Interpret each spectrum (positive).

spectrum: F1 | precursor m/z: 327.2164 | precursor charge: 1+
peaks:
291.1946 1000 <C18H27O3+>
273.1844 969 <C18H25O2+>
255.1742 360 <C18H23O+>
147.1170 296 <C11H15+>
145.1013 338 <C11H13+>
133.1010 402 <C10H13+>
133.0859 450
125.0961 361 <C8H13O+>
121.1012 443
119.0856 306 <C9H11+>
109.1013 366 <C8H13+>
107.0855 405 <C8H11+>
99.0805 311 <C6H11O+>
99.0441 359 <C5H7O2+>
95.0856 508 <C7H11+>
93.0699 438 <C7H9+>
89.0598 833
81.0701 591 <C6H9+>
Interpretation: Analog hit: FA 18:2;O3 | [M+H-H2O]+ | delta +15.9949 | +O. Ion formula C18H31O5+. The formula is firmer than the structure. RT = 233 s

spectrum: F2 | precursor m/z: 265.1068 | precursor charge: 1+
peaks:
223.0966 304 <C12H15O4+>
205.0860 115 <C12H13O3+>
165.0547 1000 <C9H9O3+>
163.0754 55 <C10H11O2+>
Interpretation: Ion formula C14H17O5+; adduct and structure open. (p = 0.98). RT = 187 s

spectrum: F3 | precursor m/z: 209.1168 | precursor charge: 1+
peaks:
163.1119 894 <C11H15O+>
145.1012 702 <C11H13+>
135.1168 1000 <C10H15+>
121.1012 292
121.0648 225 <C8H9O+>
119.0856 246 <C9H11+>
117.0699 200 <C9H9+>
107.0856 673 <C8H11+>
107.0492 238 <C7H7O+>
95.0856 930 <C7H11+>
95.0492 201 <C6H7O+>
93.0700 796 <C7H9+>
84.9599 232
83.0857 227 <C6H11+>
81.0701 414 <C6H9+>
79.0545 432 <C6H7+>
67.0546 263 <C5H7+>
55.0548 197 <C4H7+>
Interpretation: Ion formula C12H17O3+; adduct and structure open. (p = 1.00). RT = 202 s

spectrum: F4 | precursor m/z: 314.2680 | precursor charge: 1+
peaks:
314.2683 1000 <precursor>
296.2578 537 <C18H34NO2+>
278.2473 145 <C18H32NO+>
173.1173 73 <C9H17O3+>
172.1333 87 <C9H18NO2+>
135.1167 82 <C10H15+>
125.0961 82 <C8H13O+>
121.1011 98
109.1012 188 <C8H13+>
107.0855 106 <C8H11+>
97.1012 94 <C7H13+>
95.0855 184 <C7H11+>
93.0699 108 <C7H9+>
83.0856 88 <C6H11+>
81.0701 213 <C6H9+>
69.0702 126 <C5H9+>
67.0546 162 <C5H7+>
57.0704 82 <C4H9+>
Interpretation: Ion formula C18H36NO3+; adduct and structure open. (p = 0.99). RT = 243 s

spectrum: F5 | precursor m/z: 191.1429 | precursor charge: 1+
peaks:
191.1427 104 <precursor>
173.1326 91 <C13H17+>
149.1326 113 <C11H17+>
145.1012 34
137.0961 171 <C9H13O+>
135.0805 32
134.1044 34
133.1012 1000 <C10H13+>
131.0855 50 <C10H11+>
121.1012 80
119.0855 31
109.1012 50 <C8H13+>
107.0856 92 <C8H11+>
105.0700 35
69.0338 38
Interpretation: Ion formula C13H19O+; adduct and structure open. (p = 1.00). RT = 192 s.
Possible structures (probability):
  CC1=CC(=O)CC(C)(C)C1C=CC(C)O as [M+H-H2O]+ (5%)
  4-(2,6,6-Trimethylcyclohexa-1,3-dienyl)but-3-en-2-one, CC(=O)C=CC1=C(C)C=CCC1(C)C as [M+H]+ (5%)
  CC(=O)C=CC1C(C)=CCC(O)C1(C)C as [M+H-H2O]+ (4%)
  Megastigmatrienone, C=CC=CC1C(C)=CC(=O)CC1(C)C as [M+H]+ (3%)
  none of these (83%)

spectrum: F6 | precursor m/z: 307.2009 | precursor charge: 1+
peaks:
307.2011 100 <precursor>
247.1803 185 <C15H23N2O+>
183.1210 41
182.1176 1000 <C10H16NO2+>
164.1071 110 <C10H14NO+>
126.0914 78 <C7H12NO+>
122.0964 357 <C8H12N+>
83.0856 45 <C6H11+>
Interpretation: Tentative composition C17H27N2O3+. (p = 0.51). RT = 210 s

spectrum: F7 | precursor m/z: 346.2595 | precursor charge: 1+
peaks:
311.2211 1000 <C18H31O4+>
293.2107 622 <C18H29O3+>
275.2003 521 <C18H27O2+>
211.1694 846 <C13H23O2+>
193.1588 552
189.1274 236 <C13H17O+>
175.1482 250 <C13H19+>
169.1223 174 <C10H17O2+>
155.1067 432 <C9H15O2+>
151.1118 186 <C10H15O+>
133.1012 185 <C10H13+>
127.1117 475 <C8H15O+>
125.0961 616 <C8H13O+>
123.0804 232 <C8H11O+>
109.1012 245 <C8H13+>
107.0856 320 <C8H11+>
105.0699 193 <C8H9+>
93.0699 173 <C7H9+>
Interpretation: C18H36NO5+; most likely C18H32O5 as [M+NH4]+. No structure assigned. (p = 0.91). RT = 203 s

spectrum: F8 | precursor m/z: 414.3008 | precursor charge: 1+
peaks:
414.3001 1000 <precursor>
339.2683 527 <C24H35O+>
321.2572 453 <C24H33+>
215.1794 539 <C16H23+>
201.1637 614 <C15H21+>
175.1480 363 <C13H19+>
161.1325 437 <C12H17+>
158.0813 473 <C7H12NO3+>
147.1168 401 <C11H15+>
135.1167 376 <C10H15+>
133.1011 425 <C10H13+>
121.1011 401
119.0855 353 <C9H11+>
107.0855 469 <C8H11+>
95.0855 447 <C7H11+>
93.0699 362 <C7H9+>
81.0700 482 <C6H9+>
76.0395 905 <C2H6NO2+>
Interpretation: Ion formula C26H40NO3+; adduct and structure open. Class: Steroids and steroid derivatives. (p = 1.00). RT = 232 s

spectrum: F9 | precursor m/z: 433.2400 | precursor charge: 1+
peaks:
415.2326 318 <C21H35O8+>
397.2237 145 <C21H33O7+>
245.1383 536 <C12H21O5+>
227.1279 1000 <C12H19O4+>
189.1121 652 <C9H17O4+>
171.1019 147 <C9H15O3+>
153.0911 76 <C9H13O2+>
135.0805 96 <C9H11O+>
133.0860 172 <C6H13O3+>
125.0961 819 <C8H13O+>
109.1012 74 <C8H13+>
107.0855 200 <C8H11+>
97.1012 562 <C7H13+>
89.0598 283 <C4H9O2+>
83.0857 171 <C6H11+>
81.0700 114 <C6H9+>
67.0546 95 <C5H7+>
55.0547 111 <C4H7+>
Interpretation: Tentative composition C21H37O9+. RT = 238 s

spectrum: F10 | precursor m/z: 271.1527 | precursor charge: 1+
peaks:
271.1532 392 <precursor>
253.1416 135
252.1593 168
225.0437 278
207.0329 530
196.1332 478
151.1118 643 <C10H15O+>
133.1012 1000 <C10H13+>
126.0914 653
109.1012 527 <C8H13+>
107.0855 301 <C8H11+>
105.0699 191 <C8H9+>
93.0699 181 <C7H9+>
91.0542 244 <C7H7+>
83.0857 310 <C6H11+>
81.0700 275 <C6H9+>
67.0546 191 <C5H7+>
57.0340 153 <C3H5O+>
Interpretation: Ion formula C14H23O5+; adduct and structure open. (p = 0.99). RT = 193 s

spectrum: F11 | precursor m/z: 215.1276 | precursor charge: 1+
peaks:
215.1278 101 <precursor>
197.1172 358 <C11H17O3+>
179.1066 358 <C11H15O2+>
151.1118 110 <C10H15O+>
145.0495 120 <C6H9O4+>
127.0389 1000 <C6H7O3+>
126.0914 39
109.0284 293 <C6H5O2+>
99.0804 58 <C6H11O+>
97.0648 566 <C6H9O+>
83.0493 51 <C5H7O+>
81.0337 53 <C5H5O+>
71.0858 68 <C5H11+>
69.0702 53 <C5H9+>
Interpretation: C11H19O4+; most likely C11H18O4 as [M+H]+. No structure assigned. (p = 0.96). RT = 195 s

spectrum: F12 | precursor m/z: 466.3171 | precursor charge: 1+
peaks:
430.2955 150 <C26H40NO4+>
413.2885 110
412.2848 1000 <C26H38NO3+>
337.2523 667 <C24H33O+>
319.2417 380 <C24H31+>
227.1787 112 <C17H23+>
227.1434 222 <C16H19O+>
213.1637 181 <C16H21+>
211.1483 109 <C16H19+>
209.1325 288 <C16H17+>
199.1480 141 <C15H19+>
159.1168 122 <C12H15+>
158.0813 232 <C7H12NO3+ (piece *C(C)CCC(=O)NCC(=O)O)>
145.1012 94 <C11H13+>
107.0856 105 <C8H11+>
95.0855 97 <C7H11+>
81.0701 93 <C6H9+>
76.0395 322 <C2H6NO2+>
Interpretation: glycocholic acid, C26H43NO6, [M+H]+, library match (level 2). SMILES CC(CCC(=O)NCC(=O)O)C1CCC2C3C(O)CC4CC(O)CCC4(C)C3CC(O)C12C. Class: Lipids and lipid-like molecules / Steroids and steroid derivatives. RT = 231 s

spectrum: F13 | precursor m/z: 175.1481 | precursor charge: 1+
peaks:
175.1482 1000 <precursor>
157.1014 57
155.0541 75
147.1169 146 <C11H15+>
143.0722 69
134.0597 304
133.1012 676 <C10H13+>
130.0651 246
119.0855 555 <C9H11+>
117.0386 84
107.0856 71 <C8H11+>
105.0699 210 <C8H9+>
95.0856 127 <C7H11+>
93.0700 66 <C7H9+>
91.0542 74 <C7H7+>
81.0700 158 <C6H9+>
69.0702 100 <C5H9+>
55.0548 65 <C4H7+>
Interpretation: Ion formula C13H19+; adduct and structure open. (p = 0.91). RT = 210 s

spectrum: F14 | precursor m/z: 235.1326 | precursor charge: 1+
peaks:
235.1315 139 <precursor>
217.1226 171 <C14H17O2+>
207.1383 55 <C13H19O2+>
189.1275 76 <C13H17O+>
175.1119 78 <C12H15O+>
171.1167 89 <C13H15+>
147.1168 60 <C11H15+>
137.0598 1000 <C8H9O2+>
133.1013 66 <C10H13+>
121.1012 59
119.0856 60 <C9H11+>
109.0649 61 <C7H9O+>
107.0855 75 <C8H11+>
105.0700 58 <C8H9+>
95.0854 80 <C7H11+>
93.0700 112 <C7H9+>
81.0701 87 <C6H9+>
79.0544 57 <C6H7+>
Interpretation: Ion formula C14H19O3+; adduct and structure open. (p = 1.00). RT = 213 s

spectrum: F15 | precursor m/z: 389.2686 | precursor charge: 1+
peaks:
371.2624 396
353.2480 708 <C24H33O2+>
335.2372 248 <C24H31O+>
325.2522 193 <C23H33O+>
307.2412 271 <C23H31+>
255.1581 209 <C14H23O4+>
197.1325 173 <C15H17+>
159.1169 186 <C12H15+>
147.1169 244 <C11H15+>
145.1013 286 <C11H13+>
133.1009 181 <C10H13+>
133.0859 567
109.1012 172 <C8H13+>
107.0857 230 <C8H11+>
95.0856 298 <C7H11+>
93.0699 185 <C7H9+>
89.0598 1000
81.0701 262 <C6H9+>
Interpretation: Ion formula C24H37O4+; adduct and structure open. Class: Steroids and steroid derivatives. (p = 0.99). RT = 214 s

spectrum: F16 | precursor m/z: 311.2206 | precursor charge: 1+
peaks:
293.2103 745 <C18H29O3+>
275.2002 1000 <C18H27O2+>
135.1170 281 <C10H15+>
133.1011 380 <C10H13+>
125.0961 649 <C8H13O+>
121.1011 343
119.0857 300 <C9H11+>
109.1013 336 <C8H13+>
107.0855 594 <C8H11+>
105.0700 271 <C8H9+>
97.1012 286 <C7H13+>
97.0649 270 <C6H9O+>
95.0856 526 <C7H11+>
93.0700 379 <C7H9+>
83.0857 316 <C6H11+>
81.0701 566 <C6H9+>
69.0702 279 <C5H9+>
67.0546 335 <C5H7+>
Interpretation: Ion formula C18H31O4+; adduct and structure open. Class: Fatty Acyls. (p = 1.00). RT = 240 s

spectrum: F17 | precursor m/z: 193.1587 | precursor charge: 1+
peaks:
193.1586 168 <precursor>
191.0886 77
182.0833 61
175.1482 395 <C13H19+>
175.1124 65
147.1168 103 <C11H15+>
137.0961 44 <C9H13O+>
135.1168 1000 <C10H15+>
133.1012 418 <C10H13+>
133.0648 83
123.1169 41 <C9H15+>
119.0856 197 <C9H11+>
107.0856 232 <C8H11+>
105.0699 109 <C8H9+>
95.0855 63 <C7H11+>
93.0699 176 <C7H9+>
91.0543 50 <C7H7+>
81.0701 73 <C6H9+>
Interpretation: Ion formula C13H21O+; adduct and structure open. (p = 1.00). RT = 210 s

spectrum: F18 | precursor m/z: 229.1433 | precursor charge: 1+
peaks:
229.1435 919 <precursor>
193.1223 82 <C12H17O2+>
175.1118 235 <C12H15O+>
165.1275 468 <C11H17O+>
157.1013 184 <C12H13+>
147.1168 1000 <C11H15+>
133.1011 59 <C10H13+>
123.1168 223 <C9H15+>
121.1011 137
119.0855 169 <C9H11+>
109.1012 90 <C8H13+>
107.0855 75 <C8H11+>
105.0699 169 <C8H9+>
97.0648 72 <C6H9O+>
91.0543 112 <C7H7+>
81.0700 265 <C6H9+>
69.0702 58 <C5H9+>
67.0546 121 <C5H7+>
Interpretation: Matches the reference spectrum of FA 12:2;O2: C12H20O4, ion [M+H]+. (fatty acid). RT = 210 s

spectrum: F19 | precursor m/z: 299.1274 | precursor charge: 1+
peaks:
281.1166 124 <C18H17O3+>
280.1898 35
263.1064 201 <C18H15O2+>
262.1799 86
245.0961 87 <C18H13O+>
235.1124 43 <C17H15O+>
181.1226 42
159.0806 42 <C11H11O+>
149.0598 76 <C9H9O2+>
145.0648 92 <C10H9O+>
133.0648 1000 <C9H9O+>
121.0649 40 <C8H9O+>
111.0442 37
107.0492 726 <C7H7O+>
105.0701 43 <C8H9+>
100.0757 69
95.0856 40
81.0701 41
Interpretation: Level 3: C18H18O4 | [M+H]+ | Enterolactone or isomer | O=C1OCC(Cc2cccc(O)c2)C1Cc1cccc(O)c1. Class: Lignans, neolignans and related compounds > Furanoid lignans. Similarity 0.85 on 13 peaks. RT = 224 s

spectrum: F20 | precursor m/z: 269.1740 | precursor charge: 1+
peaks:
251.1640 622 <C15H23O3+>
233.1537 1000 <C15H21O2+>
215.1432 497 <C15H19O+>
205.1589 813 <C14H21O+>
187.1481 711 <C14H19+>
173.1323 244 <C13H17+>
149.0963 518 <C10H13O+>
145.1012 330 <C11H13+>
135.0805 264 <C9H11O+>
131.0855 392 <C10H11+>
121.1013 667
109.1013 346 <C8H13+>
107.0855 397 <C8H11+>
95.0856 614 <C7H11+>
93.0700 472 <C7H9+>
81.0701 581 <C6H9+>
79.0544 282 <C6H7+>
67.0546 355 <C5H7+>
Interpretation: Ion formula C15H25O4+; adduct and structure open. (p = 1.00). RT = 200 s

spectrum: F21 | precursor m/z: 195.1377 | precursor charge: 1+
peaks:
195.1380 395 <precursor>
177.1274 452 <C12H17O+>
159.1170 393 <C12H15+>
149.1327 377 <C11H17+>
135.1168 863 <C10H15+>
135.0805 254 <C9H11O+>
135.0441 268
133.1012 372 <C10H13+>
131.0855 234 <C10H11+>
121.1012 281
107.0855 455 <C8H11+>
95.0856 500 <C7H11+>
93.0699 900 <C7H9+>
91.0542 283 <C7H7+>
81.0701 1000 <C6H9+>
81.0337 239 <C5H5O+>
79.0544 410 <C6H7+>
67.0546 498 <C5H7+>
Interpretation: Ion formula C12H19O2+; adduct and structure open. (p = 1.00). RT = 242 s

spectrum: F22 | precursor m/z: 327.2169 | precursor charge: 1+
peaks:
291.1946 1000 <C18H27O3+>
273.1847 490 <C18H25O2+>
202.0842 274
149.0963 213 <C10H13O+>
133.1011 238 <C10H13+>
133.0860 402
131.0856 231 <C10H11+>
125.0961 259 <C8H13O+>
123.0804 548 <C8H11O+>
121.1011 260
119.0856 247 <C9H11+>
109.1013 281 <C8H13+>
107.0856 329 <C8H11+>
95.0856 383 <C7H11+>
93.0700 317 <C7H9+>
89.0598 937
81.0701 408 <C6H9+>
67.0546 232 <C5H7+>
Interpretation: Ion formula C18H31O5+; adduct and structure open. (p = 1.00). RT = 202 s

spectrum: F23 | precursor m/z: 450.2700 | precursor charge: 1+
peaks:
415.2328 285 <C21H35O8+>
397.2224 129 <C21H33O7+>
281.1621 57
245.1383 1000 <C12H21O5+>
227.1279 772 <C12H19O4+>
191.0553 70 <C7H11O6+>
189.1121 577 <C9H17O4+>
171.1017 146 <C9H15O3+>
153.0910 58 <C9H13O2+>
146.0576 99
135.0805 45 <C9H11O+>
125.0961 510 <C8H13O+>
107.0855 97 <C8H11+>
97.1012 299 <C7H13+>
83.0857 90 <C6H11+>
81.0700 51 <C6H9+>
67.0546 48 <C5H7+>
55.0547 53 <C4H7+>
Interpretation: Tentative composition C21H40NO9+. RT = 237 s

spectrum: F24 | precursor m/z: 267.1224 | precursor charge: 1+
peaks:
267.1225 95 <precursor>
249.1483 65
249.1115 73 <C14H17O4+>
221.1174 59 <C13H17O3+>
211.0602 444 <C10H11O5+>
207.1017 265 <C12H15O3+>
203.1066 165 <C13H15O2+>
193.0496 496 <C10H9O4+>
189.0911 141 <C12H13O2+>
165.0547 1000 <C9H9O3+>
153.0547 64 <C8H9O3+>
149.0963 101 <C10H13O+>
149.0599 67 <C9H9O2+>
137.0598 107 <C8H9O2+>
121.1012 66
107.0856 90 <C8H11+>
95.0855 67 <C7H11+>
93.0699 62 <C7H9+>
Interpretation: Ion formula C14H19O5+; adduct and structure open. (p = 1.00). RT = 223 s

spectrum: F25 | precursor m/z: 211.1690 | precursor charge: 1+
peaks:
175.1481 466 <C13H19+>
175.1118 277
165.1274 232 <C11H17O+>
157.1013 292
147.1168 1000 <C11H15+>
135.1167 794 <C10H15+>
133.1011 551 <C10H13+>
123.1168 339 <C9H15+>
121.1012 244
119.0855 532
107.0855 305 <C8H11+>
105.0699 372 <C8H9+>
99.0441 774 <C5H7O2+>
95.0855 272 <C7H11+>
93.0699 271 <C7H9+>
91.0543 279 <C7H7+>
83.0856 229 <C6H11+>
81.0700 626 <C6H9+>
Interpretation: C13H23O2+; most likely C13H22O2 as [M+H]+. No structure assigned. (p = 0.90). RT = 209 s

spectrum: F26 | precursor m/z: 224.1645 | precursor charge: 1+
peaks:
224.1637 66 <precursor>
206.1541 313 <C13H20NO+>
188.1431 170 <C13H18N+>
146.0962 91 <C10H12N+>
143.1068 692 <C8H15O2+>
134.0965 1000 <C9H12N+>
125.0962 456 <C8H13O+>
121.1013 76
109.1013 56 <C8H13+>
108.0809 79 <C7H10N+>
107.0856 248 <C8H11+>
97.1013 100 <C7H13+>
95.0855 98 <C7H11+>
93.0700 89 <C7H9+>
85.0649 61 <C5H9O+>
81.0701 103 <C6H9+>
71.0494 88 <C4H7O+>
67.0547 62 <C5H7+>
Interpretation: Ion formula C13H22NO2+; adduct and structure open. (p = 1.00). RT = 220 s

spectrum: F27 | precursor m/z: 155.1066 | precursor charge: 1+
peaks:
155.1067 79 <precursor>
137.0962 109 <C9H13O+>
127.1118 104 <C8H15O+>
119.0856 120 <C9H11+>
113.9637 114
109.1012 418 <C8H13+>
99.0805 192 <C6H11O+>
95.0856 1000 <C7H11+>
95.0491 77 <C6H7O+>
93.0699 202 <C7H9+>
91.0543 84 <C7H7+>
85.0285 325 <C4H5O2+>
81.0701 83 <C6H9+>
71.0858 403 <C5H11+>
71.0495 235 <C4H7O+>
69.0339 80 <C4H5O+>
67.0546 380 <C5H7+>
55.0548 201 <C4H7+>
Interpretation: Ion formula C9H15O2+; adduct and structure open. (p = 1.00). RT = 206 s

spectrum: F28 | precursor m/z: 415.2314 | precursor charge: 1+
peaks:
415.2334 317 <precursor>
397.2233 77 <C21H33O7+>
378.2641 116
227.1279 384 <C12H19O4+>
189.1122 611 <C9H17O4+>
171.1019 127 <C9H15O3+>
153.0912 83 <C9H13O2+>
135.0804 97 <C9H11O+>
125.0961 1000 <C8H13O+>
107.0856 249 <C8H11+>
97.1012 797 <C7H13+>
93.0699 87 <C7H9+>
89.0598 142 <C4H9O2+>
83.0857 269 <C6H11+>
81.0701 128 <C6H9+>
79.0544 91 <C6H7+>
67.0546 119 <C5H7+>
55.0547 209 <C4H7+>
Interpretation: Ion formula C21H35O8+; adduct and structure open. (p = 0.94). RT = 237 s

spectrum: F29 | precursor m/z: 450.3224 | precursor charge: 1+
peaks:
414.3008 1000 <C26H40NO3+>
339.2684 514 <C24H35O+>
321.2574 398 <C24H33+>
215.1796 256 <C16H23+>
201.1637 341 <C15H21+>
175.1482 257 <C13H19+>
161.1326 261 <C12H17+>
159.1169 201 <C12H15+>
158.0812 308 <C7H12NO3+>
149.1326 197 <C11H17+>
147.1168 243 <C11H15+>
135.1168 234 <C10H15+>
133.1012 218 <C10H13+>
121.1012 252
107.0855 236 <C8H11+>
95.0855 254 <C7H11+>
81.0700 258 <C6H9+>
76.0396 624 <C2H6NO2+>
Interpretation: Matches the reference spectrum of Glycoursodeoxycholic acid. Formula C26H43NO5, ion [M+H]+, structure CC(CCC(=O)NCC(=O)O)C1CCC2C3C(O)CC4CC(O)CCC4(C)C3CCC12C. Could also be glycodeoxycholic acid (CC(CCC(=O)NCC(=O)O)C1CCC2C3CCC4CC(O)CCC4(C)C3CC(O)C12C). Compound class: Lipids and lipid-like molecules > Steroids and steroid derivatives. RT = 233 s

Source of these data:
Organism or sample type: Homo sapiens
Mass spectrometer: Q Exactive
Sample: method: C18 positive ESI, Q Exactive; clinical group: healthy; extract: ethanol-water (9:1); material: feces
Study: Amerindians UrbanizationGradient
